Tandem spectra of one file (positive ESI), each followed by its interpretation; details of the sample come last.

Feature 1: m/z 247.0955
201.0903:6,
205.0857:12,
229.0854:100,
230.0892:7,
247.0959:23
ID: Ion C14H15O4+, likely [M+H]+ of C14H14O4; structure open. Retention 529 s.
Peak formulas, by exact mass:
  201.0903: C13H13O2+ loss of CH2O2
  205.0857: C12H13O3+ loss of C2H2O
  229.0854: C14H13O3+ loss of H2O
  247.0959: C14H15O4+ precursor
Ranked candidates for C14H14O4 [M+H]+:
  Torachrysone, COc1cc(O)c2c(O)c(C(C)=O)c(C)cc2c1, p=0.11
  COc1cc(OC)c2c(O)c(C(C)=O)ccc2c1 (in silico), p=0.09
  1-(1-hydroxy-3,8-dimethoxynaphthalen-2-yl)ethanone, COc1cc2cccc(OC)c2c(O)c1C(C)=O, p=0.05
  not listed, p=0.75

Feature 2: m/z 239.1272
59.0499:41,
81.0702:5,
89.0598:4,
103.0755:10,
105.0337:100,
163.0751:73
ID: Ion C13H19O4+, likely [M+H]+ of C13H18O4; structure open. Retention 524 s.
Peak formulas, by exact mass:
  59.0499: C3H7O+
  81.0702: C6H9+
  89.0598: C4H9O2+
  103.0755: C5H11O2+
  105.0337: C7H5O+
  163.0751: C10H11O2+ loss of C3H8O2
Ranked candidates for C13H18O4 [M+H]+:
  2-[2-(2-methoxyethoxy)ethoxy]-1-phenylethanone, COCCOCCOCC(=O)c1ccccc1, p=0.14
  1-(2-hydroxypropoxy)propan-2-yl benzoate, CC(O)COCC(C)OC(=O)c1ccccc1, p=0.09
  not listed, p=0.77

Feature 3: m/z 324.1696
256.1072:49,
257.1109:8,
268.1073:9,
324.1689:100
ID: The ion is C19H22N3O2+. Retention 511 s.
Peak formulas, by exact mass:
  256.1072: C14H14N3O2+ loss of C5H8
  268.1073: C15H14N3O2+ loss of C4H8
  324.1689: C19H22N3O2+ precursor

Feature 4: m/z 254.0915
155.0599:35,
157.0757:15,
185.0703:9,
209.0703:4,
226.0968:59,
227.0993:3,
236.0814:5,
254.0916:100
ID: The ion is C14H12N3O2+. Retention 517 s.
Peak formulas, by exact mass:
  155.0599: C10H7N2+ loss of C4H5NO2
  157.0757: C10H9N2+ loss of C4H3NO2
  185.0703: C11H9N2O+ loss of C3H3NO
  209.0703: C13H9N2O+ loss of CH3NO
  226.0968: C13H12N3O+ loss of CO
  236.0814: C14H10N3O+ loss of H2O
  254.0916: C14H12N3O2+ precursor

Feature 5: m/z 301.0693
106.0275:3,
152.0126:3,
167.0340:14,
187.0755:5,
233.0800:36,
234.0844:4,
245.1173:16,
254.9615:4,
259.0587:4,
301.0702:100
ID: The ion is C16H13O6+. Retention 516 s.
Peak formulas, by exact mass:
  167.0340: C8H7O4+
  187.0755: C12H11O2+
  301.0702: C16H13O6+ precursor

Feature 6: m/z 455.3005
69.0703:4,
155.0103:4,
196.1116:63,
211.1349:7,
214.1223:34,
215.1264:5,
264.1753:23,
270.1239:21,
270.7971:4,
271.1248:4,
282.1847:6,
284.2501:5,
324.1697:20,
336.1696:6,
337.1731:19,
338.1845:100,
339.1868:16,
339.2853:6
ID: Unknown. Retention 509 s.

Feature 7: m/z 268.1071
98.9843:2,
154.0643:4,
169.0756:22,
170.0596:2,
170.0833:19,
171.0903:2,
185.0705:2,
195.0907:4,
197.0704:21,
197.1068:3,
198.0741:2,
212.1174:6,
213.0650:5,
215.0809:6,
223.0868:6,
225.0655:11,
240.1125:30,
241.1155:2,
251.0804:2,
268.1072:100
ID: The ion is C15H14N3O2+. Retention 514 s.
Peak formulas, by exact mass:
  154.0643: C11H8N+
  169.0756: C11H9N2+ loss of C4H5NO2
  170.0596: C11H8NO+ loss of C4H6N2O
  170.0833: C11H10N2+•
  185.0705: C11H9N2O+ loss of C4H5NO
  195.0907: C13H11N2+ loss of C2H3NO2
  197.0704: C12H9N2O+ loss of C3H5NO
  197.1068: C13H13N2+ loss of C2HNO2
  212.1174: C13H14N3+ loss of C2O2
  213.0650: C12H9N2O2+ loss of C3H5N
  215.0809: C12H11N2O2+ loss of C3H3N
  223.0868: C14H11N2O+ loss of CH3NO
  225.0655: C13H9N2O2+ loss of C2H5N
  240.1125: C14H14N3O+ loss of CO
  251.0804: C15H11N2O2+ loss of NH3
  268.1072: C15H14N3O2+ precursor

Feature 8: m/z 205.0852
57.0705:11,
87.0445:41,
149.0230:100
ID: The ion is C12H13O3+. Retention 518 s.
Peak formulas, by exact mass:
  57.0705: C4H9+
  87.0445: C4H7O2+
  149.0230: C8H5O3+ loss of C4H8

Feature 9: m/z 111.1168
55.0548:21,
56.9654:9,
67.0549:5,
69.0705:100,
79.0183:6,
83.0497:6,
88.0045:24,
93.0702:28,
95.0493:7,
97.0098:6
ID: The ion is C8H15+. Retention 526 s.
Peak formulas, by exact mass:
  55.0548: C4H7+ loss of C4H8
  67.0549: C5H7+ loss of C3H8
  69.0705: C5H9+ loss of C3H6

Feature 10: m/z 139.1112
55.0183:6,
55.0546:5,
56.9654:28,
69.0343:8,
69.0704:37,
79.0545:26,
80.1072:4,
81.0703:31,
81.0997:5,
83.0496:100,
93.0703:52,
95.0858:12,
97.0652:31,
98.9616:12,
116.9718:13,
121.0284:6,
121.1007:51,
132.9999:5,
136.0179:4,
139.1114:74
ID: The ion is C9H15O+. Retention 514 s.
Peak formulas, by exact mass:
  55.0183: C3H3O+ loss of C6H12
  55.0546: C4H7+ loss of C5H8O
  69.0343: C4H5O+ loss of C5H10
  69.0704: C5H9+ loss of C4H6O
  79.0545: C6H7+ loss of C3H8O
  81.0703: C6H9+ loss of C3H6O
  83.0496: C5H7O+ loss of C4H8
  93.0703: C7H9+ loss of C2H6O
  95.0858: C7H11+ loss of C2H4O
  97.0652: C6H9O+ loss of C3H6
  121.1007: C9H13+ loss of H2O
  139.1114: C9H15O+ precursor

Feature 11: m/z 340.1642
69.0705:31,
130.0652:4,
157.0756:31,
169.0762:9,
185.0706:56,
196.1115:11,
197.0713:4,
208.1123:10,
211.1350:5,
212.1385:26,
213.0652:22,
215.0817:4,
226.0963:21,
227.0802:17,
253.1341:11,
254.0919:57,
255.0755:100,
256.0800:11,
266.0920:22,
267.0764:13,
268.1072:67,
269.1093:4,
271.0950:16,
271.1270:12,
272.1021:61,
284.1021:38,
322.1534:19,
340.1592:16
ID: Ion C19H22N3O3+, likely [M+H]+ of C19H21N3O3; structure open. Retention 511 s.
Peak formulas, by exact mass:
  69.0705: C5H9+
  130.0652: C9H8N+
  157.0756: C10H9N2+
  169.0762: C11H9N2+
  185.0706: C11H9N2O+
  196.1115: C14H14N+
  197.0713: C12H9N2O+
  208.1123: C15H14N+
  213.0652: C12H9N2O2+
  215.0817: C12H11N2O2+
  253.1341: C16H17N2O+ loss of C3H5NO2
  254.0919: C14H12N3O2+ loss of C5H10O
  255.0755: C14H11N2O3+ loss of C5H11N
  266.0920: C15H12N3O2+ loss of C4H10O
  267.0764: C15H11N2O3+ loss of C4H11N
  268.1072: C15H14N3O2+ loss of C4H8O
  271.0950: C14H13N3O3+•
  272.1021: C14H14N3O3+ loss of C5H8
  284.1021: C15H14N3O3+ loss of C4H8
Ranked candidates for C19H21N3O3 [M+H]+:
  C=CC(C)(C)c1[nH]c2ccccc2c1C=C1NC(=O)C(C)(O)NC1=O, p=0.15
  Cristatumin A, C=CC(C)(C)c1[nH]c2ccccc2c1C=C1NC(=O)C(CO)NC1=O, p=0.06
  not listed, p=0.79

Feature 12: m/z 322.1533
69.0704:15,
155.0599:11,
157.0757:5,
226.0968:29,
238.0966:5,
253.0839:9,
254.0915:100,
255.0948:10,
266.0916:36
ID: The ion is C19H20N3O2+. Possibly formed in the source. Retention 527 s.
Peak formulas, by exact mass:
  69.0704: C5H9+
  155.0599: C10H7N2+
  157.0757: C10H9N2+
  226.0968: C13H12N3O+ loss of C6H8O
  238.0966: C14H12N3O+ loss of C5H8O
  254.0915: C14H12N3O2+ loss of C5H8
  266.0916: C15H12N3O2+ loss of C4H8

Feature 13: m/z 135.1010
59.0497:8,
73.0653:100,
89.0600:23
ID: The ion is C6H15O3+. Retention 518 s.
Peak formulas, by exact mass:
  59.0497: C3H7O+ loss of C3H8O2
  73.0653: C4H9O+ loss of C2H6O2
  89.0600: C4H9O2+ loss of C2H6O

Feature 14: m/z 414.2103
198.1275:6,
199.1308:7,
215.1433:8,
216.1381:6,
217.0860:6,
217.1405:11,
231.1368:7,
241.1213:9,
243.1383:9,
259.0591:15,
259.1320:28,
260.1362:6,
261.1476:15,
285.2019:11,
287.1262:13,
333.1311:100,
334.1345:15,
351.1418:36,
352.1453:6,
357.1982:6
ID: Unassigned. Retention 509 s.

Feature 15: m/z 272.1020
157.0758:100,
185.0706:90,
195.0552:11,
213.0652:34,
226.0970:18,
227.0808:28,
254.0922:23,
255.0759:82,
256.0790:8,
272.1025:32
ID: The ion is C14H14N3O3+. Retention 508 s.
Peak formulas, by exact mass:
  157.0758: C10H9N2+
  185.0706: C11H9N2O+ loss of C3H5NO2
  195.0552: C12H7N2O+ loss of C2H7NO2
  213.0652: C12H9N2O2+ loss of C2H5NO
  226.0970: C13H12N3O+ loss of CH2O2
  227.0808: C13H11N2O2+ loss of CH3NO
  254.0922: C14H12N3O2+ loss of H2O
  255.0759: C14H11N2O3+ loss of NH3
  272.1025: C14H14N3O3+ precursor

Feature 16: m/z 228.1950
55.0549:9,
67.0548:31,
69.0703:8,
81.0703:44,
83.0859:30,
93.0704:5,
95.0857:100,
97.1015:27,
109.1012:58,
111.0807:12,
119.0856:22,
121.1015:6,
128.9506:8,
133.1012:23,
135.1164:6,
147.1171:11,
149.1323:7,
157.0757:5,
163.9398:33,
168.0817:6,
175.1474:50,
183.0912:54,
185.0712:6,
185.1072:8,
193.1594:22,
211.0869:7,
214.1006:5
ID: The ion is C13H26NO2+. Retention 515 s.
Peak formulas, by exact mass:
  55.0549: C4H7+
  67.0548: C5H7+
  69.0703: C5H9+
  81.0703: C6H9+
  83.0859: C6H11+
  93.0704: C7H9+
  95.0857: C7H11+
  97.1015: C7H13+
  109.1012: C8H13+
  111.0807: C7H11O+
  119.0856: C9H11+
  121.1015: C9H13+
  133.1012: C10H13+ loss of C3H13NO2
  135.1164: C10H15+ loss of C3H11NO2
  147.1171: C11H15+ loss of C2H11NO2
  149.1323: C11H17+ loss of C2H9NO2
  175.1474: C13H19+ loss of 2 H2O + NH3
  193.1594: C13H21O+ loss of H2O + NH3

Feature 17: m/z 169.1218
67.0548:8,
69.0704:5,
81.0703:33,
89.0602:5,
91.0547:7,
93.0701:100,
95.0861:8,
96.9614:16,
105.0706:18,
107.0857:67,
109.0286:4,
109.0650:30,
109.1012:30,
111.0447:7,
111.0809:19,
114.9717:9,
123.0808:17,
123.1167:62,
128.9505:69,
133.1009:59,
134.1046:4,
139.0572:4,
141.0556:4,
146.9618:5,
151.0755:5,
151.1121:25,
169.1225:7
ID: Ion C10H17O2+, likely [M+H]+ of C10H16O2; structure open. Retention 522 s.
Peak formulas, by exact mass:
  67.0548: C5H7+
  69.0704: C5H9+
  81.0703: C6H9+ loss of C4H8O2
  91.0547: C7H7+ loss of C3H10O2
  93.0701: C7H9+ loss of C3H8O2
  95.0861: C7H11+ loss of C3H6O2
  105.0706: C8H9+ loss of C2H8O2
  107.0857: C8H11+ loss of C2H6O2
  109.0650: C7H9O+ loss of C3H8O
  109.1012: C8H13+ loss of C2H4O2
  111.0447: C6H7O2+ loss of C4H10
  111.0809: C7H11O+ loss of C3H6O
  123.0808: C8H11O+ loss of C2H6O
  123.1167: C9H15+ loss of CH2O2
  133.1009: C10H13+ loss of 2 H2O
  151.1121: C10H15O+ loss of H2O
  169.1225: C10H17O2+ precursor

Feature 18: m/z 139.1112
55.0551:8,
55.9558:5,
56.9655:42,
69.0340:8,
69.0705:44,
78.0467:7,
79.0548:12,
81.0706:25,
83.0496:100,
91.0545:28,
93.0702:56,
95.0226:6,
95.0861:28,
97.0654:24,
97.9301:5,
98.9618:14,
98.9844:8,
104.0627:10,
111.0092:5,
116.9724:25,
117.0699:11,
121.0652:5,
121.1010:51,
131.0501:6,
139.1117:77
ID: The ion is C9H15O+. Retention 528 s.
Peak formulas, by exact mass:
  55.0551: C4H7+ loss of C5H8O
  69.0340: C4H5O+ loss of C5H10
  69.0705: C5H9+ loss of C4H6O
  79.0548: C6H7+ loss of C3H8O
  81.0706: C6H9+ loss of C3H6O
  83.0496: C5H7O+ loss of C4H8
  91.0545: C7H7+ loss of C2H8O
  93.0702: C7H9+ loss of C2H6O
  95.0861: C7H11+ loss of C2H4O
  97.0654: C6H9O+ loss of C3H6
  121.1010: C9H13+ loss of H2O
  139.1117: C9H15O+ precursor
Ranked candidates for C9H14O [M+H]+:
  2,4-Nonadienal, CCCCC=CC=CC=O, p=0.14
  Isophorone, CC1=CC(=O)CC(C)(C)C1, p=0.10
  CC(C)C1C=CC(=O)CC1, p=0.04
  not listed, p=0.72

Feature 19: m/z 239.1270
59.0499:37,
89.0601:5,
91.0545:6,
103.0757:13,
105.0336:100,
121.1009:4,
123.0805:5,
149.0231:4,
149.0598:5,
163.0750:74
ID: Ion C13H19O4+, likely [M+H]+ of C13H18O4; structure open. Retention 509 s.
Peak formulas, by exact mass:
  59.0499: C3H7O+
  89.0601: C4H9O2+
  91.0545: C7H7+
  103.0757: C5H11O2+
  105.0336: C7H5O+
  121.1009: C9H13+
  123.0805: C8H11O+
  149.0598: C9H9O2+ loss of C4H10O2
  163.0750: C10H11O2+ loss of C3H8O2
Ranked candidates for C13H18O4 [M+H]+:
  2-[2-(2-methoxyethoxy)ethoxy]-1-phenylethanone, COCCOCCOCC(=O)c1ccccc1, p=0.14
  1-(2-hydroxypropoxy)propan-2-yl benzoate, CC(O)COCC(C)OC(=O)c1ccccc1, p=0.09
  not listed, p=0.77

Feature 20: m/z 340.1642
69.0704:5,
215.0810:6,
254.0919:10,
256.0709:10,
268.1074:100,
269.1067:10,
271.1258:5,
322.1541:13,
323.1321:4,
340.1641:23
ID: Best ion formula, uncertain: C19H22N3O3+. Retention 522 s.
Peak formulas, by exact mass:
  69.0704: C5H9+
  215.0810: C12H11N2O2+
  254.0919: C14H12N3O2+ loss of C5H10O
  256.0709: C13H10N3O3+ loss of C6H12
  268.1074: C15H14N3O2+ loss of C4H8O
  269.1067: C19H13N2+ loss of H9NO3
  322.1541: C19H20N3O2+ loss of H2O
  340.1641: C19H22N3O3+ precursor

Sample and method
Listed for the study as a whole: Bacteria, Fungi
Acquired on: Q Exactive Plus
Preparation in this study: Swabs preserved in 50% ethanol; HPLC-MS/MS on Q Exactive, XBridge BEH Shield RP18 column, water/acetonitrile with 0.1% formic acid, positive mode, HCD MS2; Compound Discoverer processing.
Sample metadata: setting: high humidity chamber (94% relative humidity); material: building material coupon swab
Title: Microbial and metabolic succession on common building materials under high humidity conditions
